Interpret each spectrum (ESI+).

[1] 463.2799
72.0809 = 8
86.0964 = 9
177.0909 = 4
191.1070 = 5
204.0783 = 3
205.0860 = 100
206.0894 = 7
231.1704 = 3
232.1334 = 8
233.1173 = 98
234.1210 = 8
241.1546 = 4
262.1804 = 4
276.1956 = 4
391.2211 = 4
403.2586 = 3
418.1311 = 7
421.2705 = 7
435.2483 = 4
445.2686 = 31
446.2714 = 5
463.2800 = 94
Ion formula probably C25H39N2O6+. Observed at 4.5 min.
Peak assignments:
- 463.2800: C25H39N2O6+ precursor
- 445.2686: C25H37N2O5+ (loss of H2O)
- 421.2705: C23H37N2O5+ (loss of C2H2O)
- 276.1956: C17H26NO2+ (loss of C8H13NO4)
- 262.1804: C16H24NO2+
- 241.1546: C12H21N2O3+
- 233.1173: C14H17O3+
- 232.1334: C14H18NO2+
- 205.0860: C12H13O3+
- 191.1070: C12H15O2+
- 177.0909: C11H13O2+
- 86.0964: C5H12N+
- 72.0809: C4H10N+

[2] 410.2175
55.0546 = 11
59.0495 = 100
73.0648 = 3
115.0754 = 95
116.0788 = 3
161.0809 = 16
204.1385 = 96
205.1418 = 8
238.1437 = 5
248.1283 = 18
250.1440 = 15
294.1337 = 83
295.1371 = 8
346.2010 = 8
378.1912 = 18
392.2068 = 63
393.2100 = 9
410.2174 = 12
Likely formula C21H31NO7 ([M+H]+, ion C21H32NO7+). Observed at 4.5 min.
Peak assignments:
- 410.2174: C21H32NO7+ precursor
- 392.2068: C21H30NO6+ (loss of H2O)
- 378.1912: C20H28NO6+ (loss of CH4O)
- 346.2010: C20H28NO4+ (loss of CH2O2 + H2O)
- 294.1337: C15H20NO5+ (loss of C6H12O2)
- 250.1440: C14H20NO3+ (loss of C7H12O4)
- 248.1283: C14H18NO3+ (loss of C7H14O4)
- 238.1437: C13H20NO3+ (loss of C8H12O4)
- 204.1385: C13H18NO+
- 161.0809: C7H13O4+
- 115.0754: C6H11O2+
- 59.0495: C3H7O+
- 55.0546: C4H7+

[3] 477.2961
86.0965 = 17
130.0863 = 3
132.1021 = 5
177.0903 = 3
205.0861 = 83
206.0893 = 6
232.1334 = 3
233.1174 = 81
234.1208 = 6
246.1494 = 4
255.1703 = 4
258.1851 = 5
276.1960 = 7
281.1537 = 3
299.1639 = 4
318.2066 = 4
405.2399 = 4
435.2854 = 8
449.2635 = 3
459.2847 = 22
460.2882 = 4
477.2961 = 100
Ion formula probably C26H41N2O6+. Observed at 4.7 min.
Peak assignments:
- 477.2961: C26H41N2O6+ precursor
- 459.2847: C26H39N2O5+ (loss of H2O)
- 435.2854: C24H39N2O5+ (loss of C2H2O)
- 405.2399: C22H33N2O5+ (loss of C4H8O)
- 318.2066: C19H28NO3+ (loss of C7H13NO3)
- 299.1639: C19H23O3+ (loss of C7H18N2O3)
- 276.1960: C17H26NO2+
- 258.1851: C17H24NO+
- 255.1703: C13H23N2O3+
- 246.1494: C15H20NO2+
- 233.1174: C14H17O3+
- 232.1334: C14H18NO2+
- 205.0861: C12H13O3+
- 177.0903: C11H13O2+
- 132.1021: C6H14NO2+
- 86.0965: C5H12N+

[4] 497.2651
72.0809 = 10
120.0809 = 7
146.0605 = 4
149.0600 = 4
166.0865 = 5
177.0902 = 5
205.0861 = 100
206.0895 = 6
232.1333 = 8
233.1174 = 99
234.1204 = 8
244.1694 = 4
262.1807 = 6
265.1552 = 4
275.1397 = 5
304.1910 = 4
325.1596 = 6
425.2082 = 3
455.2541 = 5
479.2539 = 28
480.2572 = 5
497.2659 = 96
Ion formula probably C28H37N2O6+. Observed at 4.7 min.
Peak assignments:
- 497.2659: C28H37N2O6+ precursor
- 479.2539: C28H35N2O5+ (loss of H2O)
- 455.2541: C26H35N2O5+ (loss of C2H2O)
- 275.1397: C15H19N2O3+
- 262.1807: C16H24NO2+
- 244.1694: C16H22NO+
- 233.1174: C14H17O3+
- 232.1333: C14H18NO2+
- 205.0861: C12H13O3+
- 177.0902: C11H13O2+
- 166.0865: C9H12NO2+
- 120.0809: C8H10N+
- 72.0809: C4H10N+

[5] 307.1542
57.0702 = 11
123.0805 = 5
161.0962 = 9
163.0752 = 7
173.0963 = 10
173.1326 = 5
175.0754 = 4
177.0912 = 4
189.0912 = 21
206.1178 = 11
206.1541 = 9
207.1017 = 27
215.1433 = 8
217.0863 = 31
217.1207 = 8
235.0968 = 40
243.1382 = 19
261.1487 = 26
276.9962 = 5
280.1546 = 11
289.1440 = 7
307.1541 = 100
Likely formula C17H22O5 ([M+H]+, ion C17H23O5+). Observed at 4.7 min.
Peak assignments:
- 307.1541: C17H23O5+ precursor
- 289.1440: C17H21O4+ (loss of H2O)
- 261.1487: C16H21O3+ (loss of CH2O2)
- 243.1382: C16H19O2+ (loss of CH2O2 + H2O)
- 235.0968: C13H15O4+ (loss of C4H8O)
- 217.0863: C13H13O3+ (loss of C4H10O2)
- 215.1433: C15H19O+ (loss of C2H4O4)
- 207.1017: C12H15O3+ (loss of C5H8O2)
- 189.0912: C12H13O2+ (loss of C5H10O3)
- 177.0912: C11H13O2+ (loss of C6H10O3)
- 175.0754: C11H11O2+ (loss of C6H12O3)
- 173.1326: C13H17+ (loss of C4H6O5)
- 173.0963: C12H13O+ (loss of C5H10O4)
- 163.0752: C10H11O2+ (loss of C7H12O3)
- 161.0962: C11H13O+ (loss of C6H10O4)
- 123.0805: C8H11O+ (loss of C9H12O4)
- 57.0702: C4H9+
Candidates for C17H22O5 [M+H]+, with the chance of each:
- Tenulin, CC1CC2OC(=O)C3(C)C2C(OC3(C)O)C2(C)C(=O)C=CC12 (50%)
- CC(C)(C)C1C2OC(=O)C1C1(C)CC3OC34C(=O)OC2C14C (11%)
- CC1CCC23C4C(=O)OC2(C1)OC1OC(=O)C4C1(C)C3(C)C (7%)
- Manginoid D, CC1=C2CCC(C)(O)C2CC2(C1)C(=O)C1CC(O)(CO1)C2=O (4%)
- other (28%)

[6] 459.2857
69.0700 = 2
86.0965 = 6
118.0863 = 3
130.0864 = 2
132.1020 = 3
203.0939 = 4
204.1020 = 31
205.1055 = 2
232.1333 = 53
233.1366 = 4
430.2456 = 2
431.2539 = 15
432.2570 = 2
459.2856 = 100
Ion formula probably C26H39N2O5+. Observed at 4.7 min.
Peak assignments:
- 459.2856: C26H39N2O5+ precursor
- 431.2539: C24H35N2O5+ (loss of C2H4)
- 232.1333: C14H18NO2+
- 204.1020: C12H14NO2+
- 132.1020: C6H14NO2+
- 118.0863: C5H12NO2+
- 86.0965: C5H12N+
- 69.0700: C5H9+

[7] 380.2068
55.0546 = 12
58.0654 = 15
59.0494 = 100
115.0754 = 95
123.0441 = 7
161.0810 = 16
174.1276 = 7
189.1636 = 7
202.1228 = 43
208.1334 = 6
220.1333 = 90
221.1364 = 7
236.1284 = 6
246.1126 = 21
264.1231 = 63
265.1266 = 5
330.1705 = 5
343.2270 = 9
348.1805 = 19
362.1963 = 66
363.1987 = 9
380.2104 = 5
The ion is C20H30NO6+. Observed at 4.8 min.
Peak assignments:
- 380.2104: C20H30NO6+ precursor
- 362.1963: C20H28NO5+ (loss of H2O)
- 348.1805: C19H26NO5+ (loss of CH4O)
- 330.1705: C19H24NO4+ (loss of CH6O2)
- 264.1231: C14H18NO4+ (loss of C6H12O2)
- 246.1126: C14H16NO3+ (loss of C6H14O3)
- 236.1284: C13H18NO3+ (loss of C7H12O3)
- 220.1333: C13H18NO2+ (loss of C7H12O4)
- 208.1334: C12H18NO2+ (loss of C8H12O4)
- 202.1228: C13H16NO+ (loss of C7H14O5)
- 189.1636: C14H21+ (loss of C6H9NO6)
- 174.1276: C12H16N+
- 161.0810: C7H13O4+
- 123.0441: C7H7O2+
- 115.0754: C6H11O2+
- 59.0494: C3H7O+
- 58.0654: C3H8N+
- 55.0546: C4H7+

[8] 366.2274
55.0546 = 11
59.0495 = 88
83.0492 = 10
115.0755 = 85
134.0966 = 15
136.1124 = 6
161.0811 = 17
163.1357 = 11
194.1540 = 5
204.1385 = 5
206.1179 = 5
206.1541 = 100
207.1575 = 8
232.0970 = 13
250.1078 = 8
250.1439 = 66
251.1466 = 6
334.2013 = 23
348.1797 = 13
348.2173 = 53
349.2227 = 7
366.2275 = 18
The ion is C20H32NO5+. Observed at 4.8 min.
Peak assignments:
- 366.2275: C20H32NO5+ precursor
- 348.2173: C20H30NO4+ (loss of H2O)
- 334.2013: C19H28NO4+ (loss of CH4O)
- 250.1439: C14H20NO3+ (loss of C6H12O2)
- 250.1078: C13H16NO4+ (loss of C7H16O)
- 206.1541: C13H20NO+ (loss of C7H12O4)
- 206.1179: C12H16NO2+ (loss of C8H16O3)
- 204.1385: C13H18NO+ (loss of C7H14O4)
- 194.1540: C12H20NO+ (loss of C8H12O4)
- 163.1357: C11H17N+•
- 161.0811: C7H13O4+
- 136.1124: C9H14N+
- 134.0966: C9H12N+
- 115.0755: C6H11O2+
- 83.0492: C5H7O+
- 59.0495: C3H7O+
- 55.0546: C4H7+

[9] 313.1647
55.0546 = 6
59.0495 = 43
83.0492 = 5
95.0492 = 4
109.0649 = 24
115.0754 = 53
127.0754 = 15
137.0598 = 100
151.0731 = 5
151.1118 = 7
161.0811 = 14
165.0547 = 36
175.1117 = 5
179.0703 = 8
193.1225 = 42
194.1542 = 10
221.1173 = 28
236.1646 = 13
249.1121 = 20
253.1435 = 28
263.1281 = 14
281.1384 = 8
Likely formula C16H24O6 ([M+H]+, ion C16H25O6+). Observed at 4.9 min.
Peak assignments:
- 281.1384: C15H21O5+ (loss of CH4O)
- 263.1281: C15H19O4+ (loss of CH6O2)
- 253.1435: C14H21O4+ (loss of C2H4O2)
- 249.1121: C14H17O4+ (loss of C2H8O2)
- 221.1173: C13H17O3+ (loss of C3H8O3)
- 193.1225: C12H17O2+ (loss of C4H8O4)
- 179.0703: C10H11O3+ (loss of C6H14O3)
- 175.1117: C12H15O+ (loss of C4H10O5)
- 165.0547: C9H9O3+ (loss of C7H16O3)
- 161.0811: C7H13O4+ (loss of C9H12O2)
- 151.1118: C10H15O+ (loss of C6H10O5)
- 137.0598: C8H9O2+ (loss of C8H16O4)
- 127.0754: C7H11O2+ (loss of C9H14O4)
- 115.0754: C6H11O2+ (loss of C10H14O4)
- 109.0649: C7H9O+
- 95.0492: C6H7O+
- 83.0492: C5H7O+
- 59.0495: C3H7O+
- 55.0546: C4H7+
Candidates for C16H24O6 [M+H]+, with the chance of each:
- Murranofuran A, CCC(C)(C(=O)OC)C(=O)C1=COC(OC)C1C(C)C(C)=O (35%)
- other (65%)

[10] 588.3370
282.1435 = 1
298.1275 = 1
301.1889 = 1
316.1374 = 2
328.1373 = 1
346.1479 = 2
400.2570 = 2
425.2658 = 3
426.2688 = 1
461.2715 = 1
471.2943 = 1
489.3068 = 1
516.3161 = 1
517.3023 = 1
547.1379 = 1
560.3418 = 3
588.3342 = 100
Likely formula C28H47N5O7 ([M+Na]+, ion C28H47N5NaO7+). Likely class: Peptidomimetics. Observed at 4.9 min.
Peak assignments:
- 588.3342: C28H47N5NaO7+ precursor
- 560.3418: C27H47N5NaO6+ (loss of CO)
- 517.3023: C27H41N4O6+ (loss of CH6NNaO)
- 516.3161: C25H43N5NaO5+ (loss of C3H4O2)
- 471.2943: C24H40N4NaO4+ (loss of C4H7NO3)
- 426.2688: C18H37N5NaO5+ (loss of C10H10O2)
- 346.1479: C14H21N5NaO4+
- 301.1889: C16H26N2NaO2+
- 298.1275: C13H17N5NaO2+
- 282.1435: C11H21N3NaO4+

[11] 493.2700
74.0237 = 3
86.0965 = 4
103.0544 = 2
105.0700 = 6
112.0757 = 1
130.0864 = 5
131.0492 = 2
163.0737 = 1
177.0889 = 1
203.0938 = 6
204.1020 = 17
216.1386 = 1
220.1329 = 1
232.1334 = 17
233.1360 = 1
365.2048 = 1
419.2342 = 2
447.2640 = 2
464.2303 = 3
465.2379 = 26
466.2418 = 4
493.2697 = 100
Likely formula C29H36N2O5 ([M+H]+, ion C29H37N2O5+). Observed at 5.0 min.
Peak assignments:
- 493.2697: C29H37N2O5+ precursor
- 465.2379: C27H33N2O5+ (loss of C2H4)
- 464.2303: C27H32N2O5+•
- 447.2640: C28H35N2O3+ (loss of CH2O2)
- 419.2342: C26H31N2O3+ (loss of C3H6O2)
- 232.1334: C14H18NO2+
- 220.1329: C13H18NO2+
- 216.1386: C14H18NO+
- 204.1020: C12H14NO2+
- 203.0938: C12H13NO2+•
- 131.0492: C9H7O+
- 130.0864: C6H12NO2+
- 112.0757: C6H10NO+
- 105.0700: C8H9+
- 103.0544: C8H7+
- 86.0965: C5H12N+
- 74.0237: C2H4NO2+

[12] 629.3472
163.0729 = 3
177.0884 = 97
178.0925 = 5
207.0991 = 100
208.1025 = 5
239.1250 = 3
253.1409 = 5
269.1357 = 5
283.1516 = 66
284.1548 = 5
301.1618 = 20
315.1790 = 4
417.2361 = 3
Unknown. Observed at 5.0 min.

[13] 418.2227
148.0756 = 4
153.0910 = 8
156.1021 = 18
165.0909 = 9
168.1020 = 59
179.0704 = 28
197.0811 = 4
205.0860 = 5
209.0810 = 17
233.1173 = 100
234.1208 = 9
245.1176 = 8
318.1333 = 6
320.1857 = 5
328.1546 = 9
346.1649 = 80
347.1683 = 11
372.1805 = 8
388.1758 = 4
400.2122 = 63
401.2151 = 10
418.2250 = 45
The ion is C23H32NO6+. Observed at 5.0 min.
Peak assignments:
- 418.2250: C23H32NO6+ precursor
- 400.2122: C23H30NO5+ (loss of H2O)
- 388.1758: C21H26NO6+ (loss of C2H6)
- 372.1805: C21H26NO5+ (loss of C2H6O)
- 346.1649: C19H24NO5+ (loss of C4H8O)
- 328.1546: C19H22NO4+ (loss of C4H10O2)
- 320.1857: C18H26NO4+ (loss of C5H6O2)
- 318.1333: C17H20NO5+ (loss of C6H12O)
- 245.1176: C15H17O3+ (loss of C8H15NO3)
- 233.1173: C14H17O3+ (loss of C9H15NO3)
- 209.0810: C11H13O4+
- 205.0860: C12H13O3+
- 197.0811: C10H13O4+
- 179.0704: C10H11O3+
- 168.1020: C9H14NO2+
- 165.0909: C10H13O2+
- 156.1021: C8H14NO2+
- 153.0910: C9H13O2+
- 148.0756: C9H10NO+

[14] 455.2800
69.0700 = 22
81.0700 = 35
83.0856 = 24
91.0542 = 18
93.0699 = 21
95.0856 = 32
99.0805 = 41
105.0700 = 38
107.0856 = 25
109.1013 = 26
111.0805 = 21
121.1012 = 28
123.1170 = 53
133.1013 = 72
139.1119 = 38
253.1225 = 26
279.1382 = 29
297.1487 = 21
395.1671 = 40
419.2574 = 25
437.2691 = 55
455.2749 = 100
Unassigned. Observed at 5.1 min.

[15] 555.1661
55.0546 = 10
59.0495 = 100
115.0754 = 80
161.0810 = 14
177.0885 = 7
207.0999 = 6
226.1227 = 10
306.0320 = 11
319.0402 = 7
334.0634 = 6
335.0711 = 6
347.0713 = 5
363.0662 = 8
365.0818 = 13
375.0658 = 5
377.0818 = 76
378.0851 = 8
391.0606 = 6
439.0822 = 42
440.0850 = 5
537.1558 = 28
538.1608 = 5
Best formula C23H20F2N10O5 as [M+H]+; not identified further. Observed at 5.2 min.
Peak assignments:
- 537.1558: C23H19F2N10O4+ (loss of H2O)
- 177.0885: C7H9N6+
- 161.0810: C7H13O4+
- 115.0754: C6H11O2+
- 59.0495: C3H7O+
- 55.0546: C4H7+

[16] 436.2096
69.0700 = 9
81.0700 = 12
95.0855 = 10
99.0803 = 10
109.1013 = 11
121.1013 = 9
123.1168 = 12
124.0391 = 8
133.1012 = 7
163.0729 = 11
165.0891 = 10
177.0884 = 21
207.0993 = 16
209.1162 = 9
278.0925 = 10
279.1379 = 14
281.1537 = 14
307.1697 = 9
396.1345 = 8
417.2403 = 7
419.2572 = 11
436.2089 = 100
The ion is C24H31NNaO5+. This ion alone may not settle the call. Observed at 5.2 min.
Peak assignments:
- 436.2089: C24H31NNaO5+ precursor
- 307.1697: C21H23O2+ (loss of C3H8NNaO3)
- 281.1537: C19H21O2+ (loss of C5H10NNaO3)
- 279.1379: C19H19O2+ (loss of C5H12NNaO3)
- 278.0925: C16H15NaO3+•
- 207.0993: C10H16NaO3+
- 177.0884: C9H14NaO2+
- 165.0891: C8H14NaO2+
- 163.0729: C8H12NaO2+
- 133.1012: C10H13+
- 124.0391: C6H6NO2+
- 123.1168: C9H15+
- 121.1013: C9H13+
- 109.1013: C8H13+
- 99.0803: C6H11O+
- 95.0855: C7H11+
- 81.0700: C6H9+
- 69.0700: C5H9+

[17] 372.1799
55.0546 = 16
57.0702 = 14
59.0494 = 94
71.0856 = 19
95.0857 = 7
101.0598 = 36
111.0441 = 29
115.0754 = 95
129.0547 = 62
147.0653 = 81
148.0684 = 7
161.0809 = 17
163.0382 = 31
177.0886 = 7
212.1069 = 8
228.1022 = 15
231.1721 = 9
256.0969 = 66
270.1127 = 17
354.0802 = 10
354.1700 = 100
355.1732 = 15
Ion formula probably C21H26NO5+. Observed at 5.6 min.
Peak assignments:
- 354.1700: C21H24NO4+ (loss of H2O)
- 270.1127: C16H16NO3+ (loss of C5H10O2)
- 256.0969: C15H14NO3+ (loss of C6H12O2)
- 228.1022: C14H14NO2+ (loss of C7H12O3)
- 212.1069: C14H14NO+ (loss of C7H12O4)
- 163.0382: C9H7O3+
- 161.0809: C7H13O4+
- 147.0653: C6H11O4+
- 129.0547: C6H9O3+
- 115.0754: C6H11O2+
- 111.0441: C6H7O2+
- 101.0598: C5H9O2+
- 95.0857: C7H11+
- 71.0856: C5H11+
- 59.0494: C3H7O+
- 57.0702: C4H9+
- 55.0546: C4H7+

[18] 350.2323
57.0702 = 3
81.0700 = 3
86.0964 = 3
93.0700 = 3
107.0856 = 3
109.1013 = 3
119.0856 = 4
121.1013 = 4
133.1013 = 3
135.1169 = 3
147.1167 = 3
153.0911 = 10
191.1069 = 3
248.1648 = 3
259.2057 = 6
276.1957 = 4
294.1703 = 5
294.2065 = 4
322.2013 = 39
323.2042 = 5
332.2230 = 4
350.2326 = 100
The ion is C20H32NO4+. Observed at 5.7 min.
Peak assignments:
- 350.2326: C20H32NO4+ precursor
- 332.2230: C20H30NO3+ (loss of H2O)
- 322.2013: C18H28NO4+ (loss of C2H4)
- 294.2065: C17H28NO3+ (loss of C3H4O)
- 294.1703: C16H24NO4+ (loss of C4H8)
- 276.1957: C17H26NO2+ (loss of C3H6O2)
- 259.2057: C18H27O+ (loss of C2H5NO3)
- 248.1648: C15H22NO2+ (loss of C5H10O2)
- 191.1069: C12H15O2+ (loss of C8H17NO2)
- 153.0911: C9H13O2+ (loss of C11H19NO2)
- 147.1167: C11H15+
- 135.1169: C10H15+
- 133.1013: C10H13+
- 121.1013: C9H13+
- 119.0856: C9H11+
- 109.1013: C8H13+
- 107.0856: C8H11+
- 93.0700: C7H9+
- 86.0964: C5H12N+
- 81.0700: C6H9+
- 57.0702: C4H9+

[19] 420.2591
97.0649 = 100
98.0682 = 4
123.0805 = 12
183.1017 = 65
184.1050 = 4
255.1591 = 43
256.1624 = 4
Likely formula C20H34O8 ([M+NH4]+, ion C20H38NO8+). Observed at 5.9 min.
Peak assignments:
- 255.1591: C14H23O4+ (loss of C6H15NO4)
- 183.1017: C10H15O3+
- 123.0805: C8H11O+
- 97.0649: C6H9O+

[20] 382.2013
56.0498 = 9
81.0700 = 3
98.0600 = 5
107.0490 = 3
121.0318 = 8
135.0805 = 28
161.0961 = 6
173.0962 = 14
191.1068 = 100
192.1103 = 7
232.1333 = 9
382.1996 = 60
The ion is C23H28NO4+. Likely class: Benzene and substituted derivatives. Observed at 6.2 min.
Peak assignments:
- 382.1996: C23H28NO4+ precursor
- 232.1333: C14H18NO2+ (loss of C9H10O2)
- 191.1068: C12H15O2+ (loss of C11H13NO2)
- 173.0962: C12H13O+
- 161.0961: C11H13O+
- 135.0805: C9H11O+
- 98.0600: C5H8NO+
- 56.0498: C3H6N+

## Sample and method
Species: Alternaria
Instrument: Q Exactive
Preparation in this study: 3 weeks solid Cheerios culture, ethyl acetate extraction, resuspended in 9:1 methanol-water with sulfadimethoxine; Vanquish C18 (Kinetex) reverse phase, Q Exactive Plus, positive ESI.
Time: 3 weeks
Material: fungal culture extract
Method: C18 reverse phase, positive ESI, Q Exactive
Extract: ethyl acetate
Study: Chemical and Genetic Fungal Diversity
